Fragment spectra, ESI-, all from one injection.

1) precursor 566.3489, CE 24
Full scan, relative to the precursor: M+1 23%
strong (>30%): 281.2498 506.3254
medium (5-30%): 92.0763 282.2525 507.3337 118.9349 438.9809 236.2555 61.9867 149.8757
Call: Level 3: LPC 18:1 | C26H52NO7P | [M+HCOO]-. Elutes at 7.9 min.
Annotated peaks: 281.2498 C18H33O2-; 506.3254 C25H49NO7P- loss of C2H4O2

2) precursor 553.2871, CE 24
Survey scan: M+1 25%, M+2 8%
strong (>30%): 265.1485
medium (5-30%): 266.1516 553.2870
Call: The ion is C24H50NaO8S2-. Another ion of the same compound would help confirm this. Elutes at 4.8 min.
Annotated peaks: 265.1485 C12H25O4S-; 553.2870 C24H50NaO8S2- (precursor)

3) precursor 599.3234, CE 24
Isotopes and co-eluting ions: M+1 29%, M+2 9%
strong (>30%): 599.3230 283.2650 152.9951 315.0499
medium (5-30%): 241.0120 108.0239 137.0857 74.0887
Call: LPI 18:0, C27H53O12P, [M-H]-; lysophosphatidylinositol by its class-specific fragments. The spectrum gives chain length, not branching or attachment site. Elutes at 7.5 min.
Annotated peaks: 241.0120 C6H10O8P-; 283.2650 C18H35O2-; 315.0499 C9H16O10P-; 599.3230 C27H52O12P- (precursor)

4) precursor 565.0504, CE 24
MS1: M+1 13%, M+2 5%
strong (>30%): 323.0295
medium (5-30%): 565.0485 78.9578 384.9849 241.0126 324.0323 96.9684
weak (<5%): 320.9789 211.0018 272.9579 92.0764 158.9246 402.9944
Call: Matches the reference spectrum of Uridine diphosphate glucose. Formula C15H24N2O17P2, ion [M-H]-, structure O=c1ccn(C2OC(COP(=O)(O)OP(=O)(O)OC3OC(CO)C(O)C(O)C3O)C(O)C2O)c(=O)[nH]1. A positional isomer or stereoisomer could give the same spectrum. Elutes at 0.9 min.
Annotated peaks: 211.0018 C5H8O7P-; 241.0126 C6H10O8P-; 320.9789 C6H11O11P2-; 323.0295 C9H12N2O9P-; 384.9849 C9H11N2O11P2- loss of C6H12O6; 565.0485 C15H23N2O17P2- (precursor)

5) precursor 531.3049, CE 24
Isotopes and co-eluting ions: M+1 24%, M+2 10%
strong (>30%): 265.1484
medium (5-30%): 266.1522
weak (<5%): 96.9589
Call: The ion is C24H51O8S2-. Elutes at 4.8 min.
Annotated peaks: 265.1484 C12H25O4S-

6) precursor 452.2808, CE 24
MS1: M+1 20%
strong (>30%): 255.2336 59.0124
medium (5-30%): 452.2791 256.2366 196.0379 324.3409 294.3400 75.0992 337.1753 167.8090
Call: Lipid: LPE 16:0 (C21H44NO7P, [M-H]-). Elutes at 7.8 min.
Annotated peaks: 196.0379 C5H11NO5P-; 255.2336 C16H31O2- loss of C5H12NO5P; 452.2791 C21H43NO7P- (precursor)

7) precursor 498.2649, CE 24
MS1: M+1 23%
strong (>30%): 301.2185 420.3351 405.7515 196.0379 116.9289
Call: Level 3: LPE 20:5 | C25H42NO7P | [M-H]-. Elutes at 6.3 min.
Annotated peaks: 196.0379 C5H11NO5P-; 301.2185 C20H29O2- loss of C5H12NO5P

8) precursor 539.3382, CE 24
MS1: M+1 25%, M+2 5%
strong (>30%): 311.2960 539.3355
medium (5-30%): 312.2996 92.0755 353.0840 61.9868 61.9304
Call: The ion is C26H52O9P-. Elutes at 7.8 min.
Annotated peaks: 311.2960 C20H39O2-; 539.3355 C26H52O9P- (precursor)

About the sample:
Species: Homo sapiens
MS platform: Thermo Q Exactive Orbitrap
Material: cultured cells
Genotype: IFITM3 overexpression
Strain: THP1
Run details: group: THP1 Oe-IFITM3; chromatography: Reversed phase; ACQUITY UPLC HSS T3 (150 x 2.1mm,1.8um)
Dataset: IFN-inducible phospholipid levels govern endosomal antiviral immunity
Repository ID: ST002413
